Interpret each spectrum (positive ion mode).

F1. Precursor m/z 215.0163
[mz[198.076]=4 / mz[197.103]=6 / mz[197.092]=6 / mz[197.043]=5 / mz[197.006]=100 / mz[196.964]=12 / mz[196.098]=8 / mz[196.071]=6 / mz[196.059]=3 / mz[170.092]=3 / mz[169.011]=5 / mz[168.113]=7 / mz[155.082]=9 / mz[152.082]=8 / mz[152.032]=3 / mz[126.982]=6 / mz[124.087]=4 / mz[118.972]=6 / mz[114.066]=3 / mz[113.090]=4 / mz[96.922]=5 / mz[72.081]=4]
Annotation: Main product ions: 197.006 C6H6NaO6+, 169.011 C5H6NaO5+. The ion is C6H8NaO7+. Confidence 0.96. Collision energy 35.
Chance of each structure for C6H8O7 [M+Na]+: 24% Citric acid, O=C(O)CC(O)(CC(=O)O)C(=O)O; 76% something else

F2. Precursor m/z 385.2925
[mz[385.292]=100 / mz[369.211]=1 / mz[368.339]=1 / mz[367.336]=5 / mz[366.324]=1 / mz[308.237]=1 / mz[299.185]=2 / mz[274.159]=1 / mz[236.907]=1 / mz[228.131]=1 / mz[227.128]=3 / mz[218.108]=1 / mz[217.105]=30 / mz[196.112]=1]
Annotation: Ion C20H42NaO5+, likely [M+Na]+ of C20H42O5; structure open. Likely class: Organooxygen compounds. Confidence 0.95. Collision energy 35.
Chance of each structure for C20H42O5 [M+Na]+: 8% 3,6,9,12-Tetraoxatetracosan-1-ol, CCCCCCCCCCCCOCCOCCOCCOCCO; 7% 2-[2-[2-(2-dodecan-2-yloxyethoxy)ethoxy]ethoxy]ethanol, CCCCCCCCCCC(C)OCCOCCOCCOCCO; 85% something else

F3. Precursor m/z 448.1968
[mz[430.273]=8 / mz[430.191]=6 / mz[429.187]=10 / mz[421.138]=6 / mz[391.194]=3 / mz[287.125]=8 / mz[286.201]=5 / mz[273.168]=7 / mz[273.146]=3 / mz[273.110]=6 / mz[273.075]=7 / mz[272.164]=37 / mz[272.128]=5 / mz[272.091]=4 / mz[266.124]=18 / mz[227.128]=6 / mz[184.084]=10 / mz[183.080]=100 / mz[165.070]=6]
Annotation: The ion is C23H30NO8+. Confidence 0.95. Collision energy 35.

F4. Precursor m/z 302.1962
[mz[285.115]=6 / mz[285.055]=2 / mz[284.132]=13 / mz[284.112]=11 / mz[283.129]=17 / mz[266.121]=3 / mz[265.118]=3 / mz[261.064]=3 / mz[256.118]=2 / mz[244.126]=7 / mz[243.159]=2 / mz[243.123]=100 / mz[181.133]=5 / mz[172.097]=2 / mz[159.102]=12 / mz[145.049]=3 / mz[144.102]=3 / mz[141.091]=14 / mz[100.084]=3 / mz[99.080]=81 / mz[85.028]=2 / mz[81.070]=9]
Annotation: The ion is C15H28NO5+. Confidence 1.00. Collision energy 35.

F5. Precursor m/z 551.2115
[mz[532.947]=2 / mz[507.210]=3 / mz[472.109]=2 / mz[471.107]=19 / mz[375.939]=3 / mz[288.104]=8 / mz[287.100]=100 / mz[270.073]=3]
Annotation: The ion is C26H32N4NaO8+. Confidence 0.99. Collision energy 35.

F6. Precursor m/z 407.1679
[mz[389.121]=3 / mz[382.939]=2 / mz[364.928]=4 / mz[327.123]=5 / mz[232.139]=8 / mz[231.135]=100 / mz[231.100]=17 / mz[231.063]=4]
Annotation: Ion C19H28NaO8+, likely [M+Na]+ of C19H28O8; structure open. Confidence 0.93. Collision energy 35.

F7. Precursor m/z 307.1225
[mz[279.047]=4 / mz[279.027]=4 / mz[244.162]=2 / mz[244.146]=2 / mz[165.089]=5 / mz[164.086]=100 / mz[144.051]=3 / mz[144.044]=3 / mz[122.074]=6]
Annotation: Peaks explained: 164.086 C5H14N3OS+, 122.074 C3H12N3S+. Ion C14H19N4O2S+, likely [M]+ of C14H19N4O2S; structure open. Likely class: Diazines. Confidence 0.92. Collision energy 35.
Chance of each structure for C14H19N4O2S [M]+: 20% CC(=O)Nc1nc(C)ncc1C[n+]1csc(CCO)c1C (in silico); 9% CC(=O)OCCc1sc[n+](Cc2cnc(C)nc2N)c1C; 3% CC(=O)Nc1ccc(C[n+]2csc(CCO)c2C)c(N)n1; 68% something else

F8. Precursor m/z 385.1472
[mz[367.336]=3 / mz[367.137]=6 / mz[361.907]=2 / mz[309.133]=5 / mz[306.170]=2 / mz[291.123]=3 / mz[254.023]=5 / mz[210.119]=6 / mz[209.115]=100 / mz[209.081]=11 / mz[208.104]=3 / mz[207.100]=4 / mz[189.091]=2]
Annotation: Fragment formulas: 367.137 C16H24NaO8+, 209.115 C10H18NaO3+. Ion C16H26NaO9+, likely [M+Na]+ of C16H26O9; structure open. Confidence 0.94. Collision energy 35.

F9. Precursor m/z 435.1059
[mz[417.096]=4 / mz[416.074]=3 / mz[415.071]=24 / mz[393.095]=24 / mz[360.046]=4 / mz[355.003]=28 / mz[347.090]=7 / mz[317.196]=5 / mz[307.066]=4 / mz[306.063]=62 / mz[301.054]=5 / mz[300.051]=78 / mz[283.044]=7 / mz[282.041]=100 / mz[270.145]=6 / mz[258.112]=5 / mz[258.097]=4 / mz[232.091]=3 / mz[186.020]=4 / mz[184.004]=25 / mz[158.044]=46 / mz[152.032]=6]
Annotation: Fragments: 270.145 C12H20N3O4+, 152.032 C5H7NNaO3+. Ion C15H20N6NaO6S+, likely [M+Na]+ of C15H20N6O6S; structure open. Confidence 0.96. Collision energy 35.
Chance of each structure for C15H20N6O6S [M+Na]+: 12% CC(=O)NC(CSCC1OC(n2cnc3c(N)ncnc32)C(O)C1O)C(=O)O (in silico); 88% something else

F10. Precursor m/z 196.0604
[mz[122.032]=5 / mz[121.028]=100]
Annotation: The ion is C9H10NO4+. Confidence 1.00. Collision energy 35.

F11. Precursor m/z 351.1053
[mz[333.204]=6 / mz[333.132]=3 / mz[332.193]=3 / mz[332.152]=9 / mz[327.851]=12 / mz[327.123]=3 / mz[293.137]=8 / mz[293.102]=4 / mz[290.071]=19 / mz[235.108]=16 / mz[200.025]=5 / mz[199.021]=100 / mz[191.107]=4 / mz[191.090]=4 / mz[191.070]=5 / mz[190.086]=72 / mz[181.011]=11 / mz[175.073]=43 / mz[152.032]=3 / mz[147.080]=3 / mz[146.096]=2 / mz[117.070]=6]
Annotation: Fragments: 199.021 C6H8NaO6+, 181.011 C6H6NaO5+, 175.073 C9H12NaO2+. Ion C15H20NaO8+, likely [M+Na]+ of C15H20O8; structure open. Confidence 0.96. Collision energy 35.

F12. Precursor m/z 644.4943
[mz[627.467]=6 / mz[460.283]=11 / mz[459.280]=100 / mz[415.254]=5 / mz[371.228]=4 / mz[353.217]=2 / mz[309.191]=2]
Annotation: Ion C32H70NO11+, likely [M+NH4]+ of C32H66O11; structure open. Likely class: Organooxygen compounds. Confidence 0.90. Collision energy 35.
Chance of each structure for C32H66O11 [M+NH4]+: 8% CC(C)CC(C)CC(CC(C)C)OCCOCCOCCOCCOCCOCCOCCOCCOCCOCCO; 5% CCCCCCCCCCC(C)OCCOCCOCCOCCOCCOCCOCCOCCOCCOCCO (in silico); 5% CCCCCCCCCCCCOCCOCCOCCOCCOCCOCCOCCOCCOCCOCCO; 82% something else

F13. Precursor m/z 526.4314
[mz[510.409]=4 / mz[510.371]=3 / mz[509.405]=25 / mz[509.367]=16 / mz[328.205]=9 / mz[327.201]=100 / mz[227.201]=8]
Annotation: Main product ions: 509.405 C27H57O8+, 327.201 C14H31O8+. Ion C27H60NO8+, likely [M+NH4]+ of C27H56O8; structure open. Confidence 0.91. Collision energy 35.
Chance of each structure for C27H56O8 [M+NH4]+: 11% CCCCCCCCCCCCCOCCOCCOCCOCCOCCOCCOCCO; 10% CCCCCCCCCCCC(C)OCCOCCOCCOCCOCCOCCOCCO (in silico); 5% CC(C)CCCCCCCCCCOCCOCCOCCOCCOCCOCCOCCO; 4% CCCCC(CCCC)(CCCC)OCCOCCOCCOCCOCCOCCOCCO; 70% something else

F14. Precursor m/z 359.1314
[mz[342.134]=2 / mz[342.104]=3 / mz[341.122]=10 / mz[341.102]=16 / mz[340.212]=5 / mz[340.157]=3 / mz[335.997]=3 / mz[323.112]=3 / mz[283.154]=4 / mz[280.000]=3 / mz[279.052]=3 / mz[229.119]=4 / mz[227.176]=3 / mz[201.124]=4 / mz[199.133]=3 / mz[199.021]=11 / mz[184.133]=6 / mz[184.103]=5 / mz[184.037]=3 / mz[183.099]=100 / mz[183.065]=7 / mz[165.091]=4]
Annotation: Peaks explained: 199.021 C6H8NaO6+, 183.099 C8H16NaO3+. Ion C14H24NaO9+, likely [M+Na]+ of C14H24O9; structure open. Confidence 0.95. Collision energy 35.

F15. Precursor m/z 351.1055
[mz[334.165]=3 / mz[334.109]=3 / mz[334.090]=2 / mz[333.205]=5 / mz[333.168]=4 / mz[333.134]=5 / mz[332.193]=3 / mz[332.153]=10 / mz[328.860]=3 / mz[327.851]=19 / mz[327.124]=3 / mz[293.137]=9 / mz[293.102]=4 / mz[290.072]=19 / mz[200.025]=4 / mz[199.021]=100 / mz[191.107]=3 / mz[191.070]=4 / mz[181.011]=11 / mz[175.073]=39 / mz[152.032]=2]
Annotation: Assigned ions: 199.021 C6H8NaO6+, 175.073 C9H12NaO2+. Ion C15H20NaO8+, likely [M+Na]+ of C15H20O8; structure open. Confidence 0.99. Collision energy 35.

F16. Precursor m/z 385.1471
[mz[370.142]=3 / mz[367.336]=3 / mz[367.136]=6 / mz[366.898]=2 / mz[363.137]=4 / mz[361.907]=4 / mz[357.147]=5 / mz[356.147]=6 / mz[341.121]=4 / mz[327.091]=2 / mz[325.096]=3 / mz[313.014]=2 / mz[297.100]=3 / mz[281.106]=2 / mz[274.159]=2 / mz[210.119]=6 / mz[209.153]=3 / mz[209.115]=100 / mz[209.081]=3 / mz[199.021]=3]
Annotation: Assigned ions: 367.136 C16H24NaO8+, 209.115 C10H18NaO3+. Ion C16H26NaO9+, likely [M+Na]+ of C16H26O9; structure open. Confidence 0.92. Collision energy 35.

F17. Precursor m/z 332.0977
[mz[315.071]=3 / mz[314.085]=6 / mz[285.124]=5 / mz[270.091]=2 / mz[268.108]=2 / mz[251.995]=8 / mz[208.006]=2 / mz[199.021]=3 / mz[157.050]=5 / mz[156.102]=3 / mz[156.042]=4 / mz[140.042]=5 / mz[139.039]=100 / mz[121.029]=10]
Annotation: Main product ions: 314.085 C13H16NO8+, 157.050 C7H9O4+, 139.039 C7H7O3+, 121.029 C7H5O2+. Ion C13H18NO9+, likely [M+NH4]+ of C13H14O9; structure open. Confidence 0.93. Collision energy 35.
Chance of each structure for C13H14O9 [M+NH4]+: 24% 1-Salicylate glucuronide, O=C(O)c1ccccc1OC1OC(C(=O)O)C(O)C(O)C1O; 13% Salicylacyl glucuronide, O=C(OC1OC(C(=O)O)C(O)C(O)C1O)c1ccccc1O; 5% O=C(O)c1ccc(OC2OC(C(=O)O)C(O)C(O)C2O)cc1; 58% something else

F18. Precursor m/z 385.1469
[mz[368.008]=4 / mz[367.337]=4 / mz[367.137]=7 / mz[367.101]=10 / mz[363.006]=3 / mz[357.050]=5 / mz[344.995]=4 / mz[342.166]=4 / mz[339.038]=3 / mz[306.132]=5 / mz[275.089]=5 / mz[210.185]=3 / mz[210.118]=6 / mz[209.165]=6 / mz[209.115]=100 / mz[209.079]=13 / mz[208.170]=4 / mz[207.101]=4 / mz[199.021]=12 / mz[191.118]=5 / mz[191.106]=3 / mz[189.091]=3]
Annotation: Fragment formulas: 367.137 C16H24NaO8+, 209.115 C10H18NaO3+, 199.021 C6H8NaO6+. The ion is C16H26NaO9+. Confidence 0.90. Collision energy 35.

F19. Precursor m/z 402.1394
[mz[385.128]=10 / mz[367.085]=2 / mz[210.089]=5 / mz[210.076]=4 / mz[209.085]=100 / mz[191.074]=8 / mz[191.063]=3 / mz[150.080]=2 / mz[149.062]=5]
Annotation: The ion is C17H24NO10+. Confidence 0.96. Collision energy 35.

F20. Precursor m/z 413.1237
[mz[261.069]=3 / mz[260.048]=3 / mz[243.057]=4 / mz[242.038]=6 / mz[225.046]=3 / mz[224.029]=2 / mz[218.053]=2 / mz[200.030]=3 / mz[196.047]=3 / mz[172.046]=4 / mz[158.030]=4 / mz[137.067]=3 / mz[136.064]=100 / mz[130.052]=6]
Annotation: Ion C15H21N6O6S+, likely [M+H]+ of C15H20N6O6S; structure open. Confidence 0.94. Collision energy 35.
Chance of each structure for C15H20N6O6S [M+H]+: 22% CC(=O)NC(CSCC1OC(n2cnc3c(N)ncnc32)C(O)C1O)C(=O)O (in silico); 78% something else
